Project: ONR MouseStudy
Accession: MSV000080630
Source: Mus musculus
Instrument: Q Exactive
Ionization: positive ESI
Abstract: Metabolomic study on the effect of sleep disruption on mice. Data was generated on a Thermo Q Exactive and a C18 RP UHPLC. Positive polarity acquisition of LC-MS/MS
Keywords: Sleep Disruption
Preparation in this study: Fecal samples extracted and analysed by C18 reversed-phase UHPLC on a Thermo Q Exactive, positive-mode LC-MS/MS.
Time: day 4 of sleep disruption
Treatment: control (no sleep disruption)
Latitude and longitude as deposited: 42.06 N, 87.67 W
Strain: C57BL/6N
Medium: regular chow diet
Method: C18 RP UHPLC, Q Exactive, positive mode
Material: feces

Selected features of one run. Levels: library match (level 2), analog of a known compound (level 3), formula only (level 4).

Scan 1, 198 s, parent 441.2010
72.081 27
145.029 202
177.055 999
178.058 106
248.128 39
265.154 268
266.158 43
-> Neutral formula C24H28N2O6 ([M+H]+); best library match Diferuloyl putrescine, SMILES COc1cc(C=CC(=O)NCCCCNC(=O)C=Cc2ccc(O)c(OC)c2)ccc1O. (Phenols).
Fragment ions: 145.029: C9H5O2+ | 177.055: C10H9O3+ feruloyl acylium | 248.128: C14H18NO3+ | 265.154: C14H21N2O3+

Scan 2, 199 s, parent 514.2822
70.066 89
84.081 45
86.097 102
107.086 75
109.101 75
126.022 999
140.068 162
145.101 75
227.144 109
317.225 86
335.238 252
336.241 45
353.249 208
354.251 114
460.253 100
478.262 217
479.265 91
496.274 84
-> Ion C26H44NO7S+, likely [M+H]+ of C26H43NO7S; structure open. Class: Steroids and steroid derivatives. Estimated probability 0.91.
Ranked candidates for C26H43NO7S [M+H]+: CC(CCC(=O)NCCS(=O)(=O)O)C1CCC2C3C(=O)C(O)C4CC(O)CCC4(C)C3CCC12C (in silico) 0.06 | 7-oxo-taurodeoxycholate, CC(CCC(=O)NCCS(=O)(=O)O)C1CCC2C3C(=O)CC4CC(O)CCC4(C)C3CC(O)C12C 0.06 | something else 0.88
Fragment ions: 70.066: C4H8N+ | 84.081: C5H10N+ | 86.097: C5H12N+ | 107.086: C8H11+ | 109.101: C8H13+ | 126.022: C2H8NO3S+ | 145.101: C11H13+ | 227.144: C16H19O+ | 317.225: C24H29+ | 335.238: C24H31O+ | 354.251: C16H36NO7+ | 460.253: C26H38NO4S+ loss of 3 H2O | 478.262: C26H40NO5S+ loss of 2 H2O | 496.274: C26H42NO6S+ loss of H2O

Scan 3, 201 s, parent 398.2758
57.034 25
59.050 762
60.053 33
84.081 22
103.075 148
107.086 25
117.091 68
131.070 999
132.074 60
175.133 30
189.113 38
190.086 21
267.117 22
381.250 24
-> Ion C18H40NO8+, likely [M+NH4]+ of C18H36O8; structure open. Estimated probability 0.99.
Ranked candidates for C18H36O8 [M+NH4]+: CC(O)COC(C)COC(C)COC(C)COC(C)COC(C)C(=O)O (in silico) 0.20 | CC(O)COC(C)COC(C)COC(C)C(=O)OC(C)COC(C)CO 0.03 | something else 0.77
Fragment ions: 59.050: C3H7O+ | 103.075: C5H11O2+ | 117.091: C6H13O2+ | 131.070: C6H11O3+

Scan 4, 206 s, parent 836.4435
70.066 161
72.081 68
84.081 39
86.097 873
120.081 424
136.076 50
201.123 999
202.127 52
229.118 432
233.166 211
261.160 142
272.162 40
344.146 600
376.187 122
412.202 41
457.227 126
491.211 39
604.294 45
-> Ion C39H62N7O13+, likely [M+H]+ of C39H61N7O13; structure open. Class: Polypeptides. Estimated probability 0.94.
Fragment ions: 70.066: C4H8N+ | 72.081: C4H10N+ | 86.097: C5H12N+ | 120.081: C8H10N+ | 136.076: C8H10NO+ | 201.123: C9H17N2O3+ | 233.166: C14H21N2O+ | 261.160: C15H21N2O2+

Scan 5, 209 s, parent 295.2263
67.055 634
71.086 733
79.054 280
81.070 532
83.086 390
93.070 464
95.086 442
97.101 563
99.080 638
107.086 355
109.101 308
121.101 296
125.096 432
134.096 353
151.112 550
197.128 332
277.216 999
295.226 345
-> Ion formula C18H31O3+; adduct and structure open. Estimated probability 1.00.
Fragment ions: 67.055: C5H7+ | 71.086: C5H11+ | 79.054: C6H7+ | 81.070: C6H9+ | 83.086: C6H11+ | 93.070: C7H9+ | 95.086: C7H11+ | 97.101: C7H13+ | 99.080: C6H11O+ | 107.086: C8H11+ | 109.101: C8H13+ | 121.101: C9H13+ | 125.096: C8H13O+ | 151.112: C10H15O+ | 277.216: C18H29O2+ loss of H2O | 295.226: precursor

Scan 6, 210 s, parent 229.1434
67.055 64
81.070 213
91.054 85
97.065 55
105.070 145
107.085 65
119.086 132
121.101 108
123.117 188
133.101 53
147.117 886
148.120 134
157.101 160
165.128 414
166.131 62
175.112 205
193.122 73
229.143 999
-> Ion formula C12H21O4+; adduct and structure open. Estimated probability 1.00.
Fragment ions: 67.055: C5H7+ | 81.070: C6H9+ | 91.054: C7H7+ | 97.065: C6H9O+ | 105.070: C8H9+ | 107.085: C8H11+ | 119.086: C9H11+ | 121.101: C9H13+ | 123.117: C9H15+ | 133.101: C10H13+ loss of C2H8O4 | 147.117: C11H15+ loss of CH6O4 | 157.101: C12H13+ loss of H8O4 | 165.128: C11H17O+ loss of CH2O2 + H2O | 175.112: C12H15O+ loss of 3 H2O | 193.122: C12H17O2+ loss of 2 H2O | 229.143: precursor

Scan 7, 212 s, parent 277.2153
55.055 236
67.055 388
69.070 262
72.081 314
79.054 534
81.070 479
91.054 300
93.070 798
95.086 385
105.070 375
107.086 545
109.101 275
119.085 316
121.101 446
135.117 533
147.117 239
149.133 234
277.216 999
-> Ion formula C18H29O2+; adduct and structure open. Estimated probability 1.00.
Fragment ions: 55.055: C4H7+ | 67.055: C5H7+ | 69.070: C5H9+ | 79.054: C6H7+ | 81.070: C6H9+ | 91.054: C7H7+ | 93.070: C7H9+ | 95.086: C7H11+ | 105.070: C8H9+ | 107.086: C8H11+ | 109.101: C8H13+ | 119.085: C9H11+ | 121.101: C9H13+ | 135.117: C10H15+ | 147.117: C11H15+ | 149.133: C11H17+ | 277.216: precursor

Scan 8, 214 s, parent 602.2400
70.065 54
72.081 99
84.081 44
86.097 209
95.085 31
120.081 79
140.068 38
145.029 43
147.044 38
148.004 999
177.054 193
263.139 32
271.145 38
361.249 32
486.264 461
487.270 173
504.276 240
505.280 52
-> taurodeoxycholic acid 3-sulfate, CC(CCC(=O)NCCS(=O)(=O)O)C1CCC2C3CCC4CC(OS(=O)(=O)O)CCC4(C)C3CC(O)C12C or a close isomer (C26H45NO9S2, [M+Na]+). Class: Steroids and steroid derivatives. Estimated probability 0.92.
Ranked candidates for C26H45NO9S2 [M+Na]+: taurodeoxycholic acid 3-sulfate, CC(CCC(=O)NCCS(=O)(=O)O)C1CCC2C3CCC4CC(OS(=O)(=O)O)CCC4(C)C3CC(O)C12C 0.33 | Taurochenodeoxycholic acid 3-sulfate, CC(CCC(=O)NCCS(=O)(=O)O)C1CCC2C3C(O)CC4CC(OS(=O)(=O)O)CCC4(C)C3CCC12C 0.08 | Taurochenodeoxycholic acid 7-sulfate, CC(CCC(=O)NCCS(=O)(=O)O)C1CCC2C3C(OS(=O)(=O)O)CC4CC(O)CCC4(C)C3CCC12C 0.05 | something else 0.54
Fragment ions: 70.065: C4H8N+ | 72.081: C4H10N+ | 84.081: C5H10N+ | 86.097: C5H12N+ | 120.081: C8H10N+ | 177.054: C10H9O3+ | 504.276: C26H43NNaO5S+ loss of H2O4S

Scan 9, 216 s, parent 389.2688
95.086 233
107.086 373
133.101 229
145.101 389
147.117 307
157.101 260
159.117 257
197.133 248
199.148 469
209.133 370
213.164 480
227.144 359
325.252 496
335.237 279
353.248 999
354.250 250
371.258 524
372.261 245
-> Ion formula C24H37O4+; adduct and structure open. Class: Steroids and steroid derivatives. Estimated probability 1.00.
Fragment ions: 95.086: C7H11+ | 107.086: C8H11+ | 133.101: C10H13+ | 145.101: C11H13+ | 147.117: C11H15+ | 157.101: C12H13+ | 159.117: C12H15+ | 197.133: C15H17+ | 199.148: C15H19+ | 209.133: C16H17+ | 213.164: C16H21+ | 227.144: C16H19O+ | 325.252: C23H33O+ loss of CH2O2 + H2O | 335.237: C24H31O+ loss of 3 H2O | 353.248: C24H33O2+ loss of 2 H2O | 371.258: C24H35O3+ loss of H2O

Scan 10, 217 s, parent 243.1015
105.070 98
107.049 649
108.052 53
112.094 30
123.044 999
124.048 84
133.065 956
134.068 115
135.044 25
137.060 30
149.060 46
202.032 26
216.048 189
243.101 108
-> Neutral formula C15H14O3 ([M+H]+); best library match Equol, SMILES Oc1ccc(C2COc3cc(O)ccc3C2)cc1.
Fragment ions: 105.070: C8H9+ | 107.049: C7H7O+ hydroxybenzyl | 123.044: C7H7O2+ | 133.065: C9H9O+ | 135.044: C8H7O2+ | 137.060: C8H9O2+ | 149.060: C9H9O2+ loss of C6H6O | 243.101: precursor

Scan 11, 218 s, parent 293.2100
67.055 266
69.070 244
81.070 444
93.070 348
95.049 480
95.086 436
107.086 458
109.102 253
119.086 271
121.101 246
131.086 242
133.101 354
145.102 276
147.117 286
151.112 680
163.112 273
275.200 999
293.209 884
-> Ion formula C18H29O3+; adduct and structure open. Class: Fatty Acyls. Estimated probability 1.00.
Fragment ions: 67.055: C5H7+ | 69.070: C5H9+ | 81.070: C6H9+ | 93.070: C7H9+ | 95.049: C6H7O+ | 95.086: C7H11+ | 107.086: C8H11+ | 109.102: C8H13+ | 119.086: C9H11+ | 121.101: C9H13+ | 131.086: C10H11+ | 133.101: C10H13+ | 145.102: C11H13+ | 147.117: C11H15+ | 151.112: C10H15O+ | 163.112: C11H15O+ | 275.200: C18H27O2+ loss of H2O | 293.209: precursor

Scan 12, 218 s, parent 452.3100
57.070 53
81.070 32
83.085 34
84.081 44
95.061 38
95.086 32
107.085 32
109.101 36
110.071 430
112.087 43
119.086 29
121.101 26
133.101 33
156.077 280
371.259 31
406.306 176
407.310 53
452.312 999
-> Ion C24H42N3O5+, likely [M+H]+ of C24H41N3O5; structure open. Class: Carboxylic acids and derivatives. Estimated probability 0.89.
Ranked candidates for C24H41N3O5 [M+H]+: O=C(O)CCCCCCCCCCCCCCCCC(=O)NC(Cc1cnc[nH]1)C(=O)O (in silico) 0.12 | O=C(CCCCCCCC1OC1CCCCCCCCO)NC(Cc1cnc[nH]1)C(=O)O (in silico) 0.04 | something else 0.84
Fragment ions: 57.070: C4H9+ | 81.070: C6H9+ | 83.085: C6H11+ | 84.081: C5H10N+ | 95.061: C5H7N2+ | 95.086: C7H11+ | 107.085: C8H11+ | 109.101: C8H13+ | 110.071: C5H8N3+ | 112.087: C5H10N3+ | 119.086: C9H11+ | 121.101: C9H13+ | 133.101: C10H13+ | 156.077: C6H10N3O2+ | 406.306: C23H40N3O3+ loss of CH2O2 | 452.312: precursor

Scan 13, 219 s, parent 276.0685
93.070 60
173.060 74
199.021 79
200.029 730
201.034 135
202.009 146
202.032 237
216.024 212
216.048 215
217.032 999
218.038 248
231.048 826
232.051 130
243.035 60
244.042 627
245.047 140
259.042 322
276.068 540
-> Ion formula C14H14NO3S+; adduct and structure open. Estimated probability 0.90.
Fragment ions: 93.070: C7H9+ | 173.060: C11H9O2+ | 199.021: C12H7OS+ loss of C2H7NO2 | 200.029: C12H8OS+• | 202.009: C11H6O2S+• | 216.024: C12H8O2S+• | 216.048: C12H10NOS+ loss of C2H4O2 | 217.032: C12H9O2S+ loss of C2H5NO | 231.048: C13H11O2S+ loss of CH3NO | 244.042: C13H10NO2S+ loss of CH4O | 259.042: C14H11O3S+ loss of NH3 | 276.068: precursor

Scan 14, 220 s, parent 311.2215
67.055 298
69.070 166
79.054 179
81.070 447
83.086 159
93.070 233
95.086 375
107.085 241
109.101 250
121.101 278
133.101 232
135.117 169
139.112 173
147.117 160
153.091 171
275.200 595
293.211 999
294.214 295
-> Ion formula C18H31O4+; adduct and structure open. Estimated probability 1.00.
Fragment ions: 67.055: C5H7+ | 69.070: C5H9+ | 79.054: C6H7+ | 81.070: C6H9+ | 83.086: C6H11+ | 93.070: C7H9+ | 95.086: C7H11+ | 107.085: C8H11+ | 109.101: C8H13+ | 121.101: C9H13+ | 133.101: C10H13+ | 135.117: C10H15+ | 139.112: C9H15O+ | 147.117: C11H15+ | 153.091: C9H13O2+ | 275.200: C18H27O2+ loss of 2 H2O | 293.211: C18H29O3+ loss of H2O

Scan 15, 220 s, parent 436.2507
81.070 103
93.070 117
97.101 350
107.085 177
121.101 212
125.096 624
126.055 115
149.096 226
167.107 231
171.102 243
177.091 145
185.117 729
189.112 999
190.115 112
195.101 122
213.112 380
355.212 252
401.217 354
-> Ion C20H38NO9+, likely [M+NH4]+ of C20H34O9; structure open. Estimated probability 0.95.
Fragment ions: 81.070: C6H9+ | 93.070: C7H9+ | 97.101: C7H13+ | 107.085: C8H11+ | 121.101: C9H13+ | 125.096: C8H13O+ | 149.096: C10H13O+ | 167.107: C10H15O2+ | 171.102: C9H15O3+ | 177.091: C11H13O2+ | 185.117: C10H17O3+ | 189.112: C9H17O4+ | 195.101: C11H15O3+ | 213.112: C11H17O4+ | 355.212: C19H31O6+ loss of CH7NO3 | 401.217: C20H33O8+ loss of H2O + NH3

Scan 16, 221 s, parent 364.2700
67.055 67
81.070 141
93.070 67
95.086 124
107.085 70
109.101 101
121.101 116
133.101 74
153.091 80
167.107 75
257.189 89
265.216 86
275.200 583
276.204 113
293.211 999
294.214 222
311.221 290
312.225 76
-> Ion C18H38NO6+, likely [M+NH4]+ of C18H34O6; structure open. Estimated probability 0.97.
Ranked candidates for C18H34O6 [M+NH4]+: Phloionic acid, O=C(O)CCCCCCCC(O)C(O)CCCCCCCC(=O)O 0.46 | something else 0.54
Fragment ions: 67.055: C5H7+ | 81.070: C6H9+ | 93.070: C7H9+ | 95.086: C7H11+ | 107.085: C8H11+ | 109.101: C8H13+ | 121.101: C9H13+ | 133.101: C10H13+ | 153.091: C9H13O2+ | 167.107: C10H15O2+ | 265.216: C17H29O2+ loss of CH9NO4 | 275.200: C18H27O2+ loss of H11NO4 | 293.211: C18H29O3+ loss of H9NO3 | 311.221: C18H31O4+ loss of 2 H2O + NH3

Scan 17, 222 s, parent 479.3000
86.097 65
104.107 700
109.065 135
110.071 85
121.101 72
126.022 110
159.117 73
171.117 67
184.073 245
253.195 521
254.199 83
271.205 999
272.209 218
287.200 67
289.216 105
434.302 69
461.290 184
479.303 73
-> Ion C27H43O7+, likely [M+H]+ of C27H42O7; structure open. Class: Steroids and steroid derivatives. Estimated probability 0.92.
Fragment ions: 109.065: C7H9O+ | 121.101: C9H13+ | 159.117: C12H15+ | 171.117: C13H15+ | 184.073: C9H12O4+• | 253.195: C19H25+ | 271.205: C19H27O+ | 287.200: C19H27O2+ | 289.216: C19H29O2+ | 461.290: C27H41O6+ loss of H2O | 479.303: precursor

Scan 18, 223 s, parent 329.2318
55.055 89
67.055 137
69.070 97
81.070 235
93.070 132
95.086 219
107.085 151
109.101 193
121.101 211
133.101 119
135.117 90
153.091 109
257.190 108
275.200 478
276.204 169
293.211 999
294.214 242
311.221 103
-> Ion formula C18H33O5+; adduct and structure open. Class: Fatty Acyls. Estimated probability 1.00.
Fragment ions: 55.055: C4H7+ | 67.055: C5H7+ | 69.070: C5H9+ | 81.070: C6H9+ | 93.070: C7H9+ | 95.086: C7H11+ | 107.085: C8H11+ | 109.101: C8H13+ | 121.101: C9H13+ | 133.101: C10H13+ | 135.117: C10H15+ | 153.091: C9H13O2+ | 257.190: C18H25O+ loss of H8O4 | 275.200: C18H27O2+ loss of 3 H2O | 293.211: C18H29O3+ loss of 2 H2O | 311.221: C18H31O4+ loss of H2O

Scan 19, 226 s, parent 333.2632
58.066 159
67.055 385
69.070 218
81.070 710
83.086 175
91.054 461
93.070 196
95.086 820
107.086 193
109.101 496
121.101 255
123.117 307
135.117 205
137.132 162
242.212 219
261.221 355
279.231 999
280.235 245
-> Ion C18H37O5+, likely [M+H]+ of C18H36O5; structure open. Class: Fatty Acyls. Estimated probability 0.97.
Fragment ions: 67.055: C5H7+ | 69.070: C5H9+ | 81.070: C6H9+ | 83.086: C6H11+ | 91.054: C7H7+ | 93.070: C7H9+ | 95.086: C7H11+ | 107.086: C8H11+ | 109.101: C8H13+ | 121.101: C9H13+ | 123.117: C9H15+ | 135.117: C10H15+ | 137.132: C10H17+ | 261.221: C18H29O+ loss of H8O4 | 279.231: C18H31O2+ loss of 3 H2O

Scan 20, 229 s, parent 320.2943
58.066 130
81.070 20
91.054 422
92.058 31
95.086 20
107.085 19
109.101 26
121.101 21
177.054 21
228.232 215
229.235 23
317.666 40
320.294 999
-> Ion C21H38NO+, likely [M]+ of C21H38NO; structure open. Estimated probability 0.92.
Ranked candidates for C21H38NO [M]+: benzyl-(12-hydroxydodecyl)-dimethylazanium, C[N+](C)(CCCCCCCCCCCCO)Cc1ccccc1 0.49 | benzyl-(11-hydroxydodecyl)-dimethylazanium, CC(O)CCCCCCCCCC[N+](C)(C)Cc1ccccc1 0.08 | benzyl-(2-hydroxydodecyl)-dimethylazanium, CCCCCCCCCCC(O)C[N+](C)(C)Cc1ccccc1 0.05 | something else 0.38
Fragment ions: 58.066: C3H8N+ | 81.070: C6H9+ | 91.054: C7H7+ | 95.086: C7H11+ | 107.085: C8H11+ | 109.101: C8H13+ | 121.101: C9H13+ | 228.232: C14H30NO+ loss of C7H8 | 320.294: precursor

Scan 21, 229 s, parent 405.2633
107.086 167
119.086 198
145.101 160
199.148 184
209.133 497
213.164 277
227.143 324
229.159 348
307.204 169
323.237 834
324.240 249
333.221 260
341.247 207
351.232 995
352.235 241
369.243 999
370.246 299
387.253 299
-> Ion C24H37O5+, likely [M+H]+ of C24H36O5; structure open. Estimated probability 0.93.
Ranked candidates for C24H36O5 [M+H]+: 7beta-hydroxy-3,12-dioxo-5beta-cholan-24-oate, CC(CCC(=O)O)C1CCC2C3C(O)CC4CC(=O)CCC4(C)C3CC(=O)C12C 0.10 | something else 0.90
Fragment ions: 107.086: C8H11+ | 119.086: C9H11+ | 145.101: C11H13+ | 199.148: C15H19+ | 209.133: C16H17+ | 213.164: C16H21+ | 227.143: C16H19O+ | 229.159: C16H21O+ | 307.204: C22H27O+ loss of C2H10O4 | 323.237: C23H31O+ loss of CH6O4 | 333.221: C24H29O+ loss of H8O4 | 341.247: C23H33O2+ loss of CH2O2 + H2O | 351.232: C24H31O2+ loss of 3 H2O | 369.243: C24H33O3+ loss of 2 H2O | 387.253: C24H35O4+ loss of H2O

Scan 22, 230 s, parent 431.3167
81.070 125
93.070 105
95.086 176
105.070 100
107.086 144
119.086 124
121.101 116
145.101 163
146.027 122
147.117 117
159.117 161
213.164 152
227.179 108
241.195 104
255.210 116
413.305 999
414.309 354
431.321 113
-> Ion formula C27H43O4+; adduct and structure open. Class: Steroids and steroid derivatives. Estimated probability 1.00.
Fragment ions: 81.070: C6H9+ | 93.070: C7H9+ | 95.086: C7H11+ | 105.070: C8H9+ | 107.086: C8H11+ | 119.086: C9H11+ | 121.101: C9H13+ | 145.101: C11H13+ | 147.117: C11H15+ | 159.117: C12H15+ | 213.164: C16H21+ | 227.179: C17H23+ | 241.195: C18H25+ | 255.210: C19H27+ | 413.305: C27H41O3+ loss of H2O

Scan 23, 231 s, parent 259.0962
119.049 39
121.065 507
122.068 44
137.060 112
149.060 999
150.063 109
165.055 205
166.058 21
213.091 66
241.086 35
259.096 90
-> O-Desmethylangolensin, CC(C(=O)c1ccc(O)cc1O)c1ccc(O)cc1; C15H14O4, [M+H]+. No standard was run. Estimated probability 0.97.
Ranked candidates for C15H14O4 [M+H]+: O-Desmethylangolensin, CC(C(=O)c1ccc(O)cc1O)c1ccc(O)cc1 0.97 | something else 0.03
Fragment ions: 121.065: C8H9O+ | 137.060: C8H9O2+ | 149.060: C9H9O2+ | 165.055: C9H9O3+ loss of C6H6O | 213.091: C14H13O2+ loss of CH2O2 | 259.096: precursor

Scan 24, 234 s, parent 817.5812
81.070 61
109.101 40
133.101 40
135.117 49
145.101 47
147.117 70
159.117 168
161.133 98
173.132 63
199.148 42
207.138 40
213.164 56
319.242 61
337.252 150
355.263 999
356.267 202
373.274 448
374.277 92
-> Ion formula C48H81O10+; adduct and structure open. Estimated probability 1.00.
Ranked candidates for C24H40O5 [2M+H]+: Muricholic acid, CC(CCC(=O)O)C1CCC2C3C(O)C(O)C4CC(O)CCC4(C)C3CCC12C 0.30 | something else 0.70
Fragment ions: 81.070: C6H9+ | 109.101: C8H13+ | 133.101: C10H13+ | 135.117: C10H15+ | 145.101: C11H13+ | 147.117: C11H15+ | 159.117: C12H15+ | 161.133: C12H17+ | 173.132: C13H17+ | 199.148: C15H19+ | 213.164: C16H21+ | 319.242: C24H31+ | 337.252: C24H33O+ | 355.263: C24H35O2+ | 373.274: C24H37O3+

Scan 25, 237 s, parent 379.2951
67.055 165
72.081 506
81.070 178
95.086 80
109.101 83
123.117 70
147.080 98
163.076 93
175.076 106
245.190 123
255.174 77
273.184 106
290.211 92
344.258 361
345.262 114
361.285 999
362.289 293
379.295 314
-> Ion C22H39N2O3+, likely [M+H]+ of C22H38N2O3; structure open. Estimated probability 0.88.
Fragment ions: 67.055: C5H7+ | 72.081: C4H10N+ | 81.070: C6H9+ | 95.086: C7H11+ | 109.101: C8H13+ | 123.117: C9H15+ | 147.080: C10H11O+ | 163.076: C10H11O2+ | 175.076: C11H11O2+ | 245.190: C17H25O+ | 290.211: C18H28NO2+ loss of C4H11NO | 344.258: C22H34NO2+ loss of H2O + NH3 | 361.285: C22H37N2O2+ loss of H2O | 379.295: precursor

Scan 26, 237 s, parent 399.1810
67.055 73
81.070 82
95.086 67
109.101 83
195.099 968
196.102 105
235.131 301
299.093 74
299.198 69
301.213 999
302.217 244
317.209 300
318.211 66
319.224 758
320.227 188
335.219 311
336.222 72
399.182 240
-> Ion C18H32NaO6S+, likely [M+Na]+ of C18H32O6S; structure open. Estimated probability 0.95.
Fragment ions: 67.055: C5H7+ | 81.070: C6H9+ | 95.086: C7H11+ | 109.101: C8H13+ | 195.099: C9H16NaO3+ | 235.131: C12H20NaO3+ | 299.093: C12H20NaO5S+ | 301.213: C18H30NaO2+ loss of H2O4S | 317.209: C18H30NaO3+ loss of H2O3S | 319.224: C18H32NaO3+ loss of SO3 | 335.219: C18H32NaO4+ loss of O2S | 399.182: precursor

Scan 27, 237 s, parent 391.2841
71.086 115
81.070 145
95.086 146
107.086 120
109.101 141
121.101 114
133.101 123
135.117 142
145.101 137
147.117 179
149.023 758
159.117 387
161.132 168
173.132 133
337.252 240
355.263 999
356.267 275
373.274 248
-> Ion formula C24H39O4+; adduct and structure open. Estimated probability 1.00.
Fragment ions: 71.086: C5H11+ | 81.070: C6H9+ | 95.086: C7H11+ | 107.086: C8H11+ | 109.101: C8H13+ | 121.101: C9H13+ | 133.101: C10H13+ | 135.117: C10H15+ | 145.101: C11H13+ | 147.117: C11H15+ | 149.023: C8H5O3+ | 159.117: C12H15+ | 161.132: C12H17+ | 173.132: C13H17+ | 337.252: C24H33O+ loss of 3 H2O | 355.263: C24H35O2+ loss of 2 H2O | 373.274: C24H37O3+ loss of H2O

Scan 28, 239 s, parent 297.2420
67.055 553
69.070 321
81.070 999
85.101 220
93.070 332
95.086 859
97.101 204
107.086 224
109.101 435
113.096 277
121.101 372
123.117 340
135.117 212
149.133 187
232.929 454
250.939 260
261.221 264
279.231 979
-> Ion formula C18H33O3+; adduct and structure open. Estimated probability 1.00.
Fragment ions: 67.055: C5H7+ | 69.070: C5H9+ | 81.070: C6H9+ | 85.101: C6H13+ | 93.070: C7H9+ | 95.086: C7H11+ | 97.101: C7H13+ | 107.086: C8H11+ | 109.101: C8H13+ | 113.096: C7H13O+ | 121.101: C9H13+ | 123.117: C9H15+ | 135.117: C10H15+ | 149.133: C11H17+ | 261.221: C18H29O+ loss of 2 H2O | 279.231: C18H31O2+ loss of H2O

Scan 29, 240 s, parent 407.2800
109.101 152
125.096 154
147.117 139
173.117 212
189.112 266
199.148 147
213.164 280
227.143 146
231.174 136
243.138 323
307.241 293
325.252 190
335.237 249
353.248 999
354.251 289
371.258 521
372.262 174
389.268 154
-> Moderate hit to 3-alpha-7-beta-12-keto, C(CC(C)C1CCC2C3C(O)CC4CC(O)CCC4(C)C3CC(=O)C12C)C(=O)O; C24H38O5 as [M+H]+. The formula is firmer than the structure.
Fragment ions: 109.101: C8H13+ | 147.117: C11H15+ | 199.148: C15H19+ | 213.164: C16H21+ | 231.174: C16H23O+ | 307.241: C23H31+ | 325.252: C23H33O+ loss of CH6O4 | 335.237: C24H31O+ loss of H8O4 | 353.248: C24H33O2+ loss of 3 H2O | 371.258: C24H35O3+ loss of 2 H2O | 389.268: C24H37O4+ loss of H2O
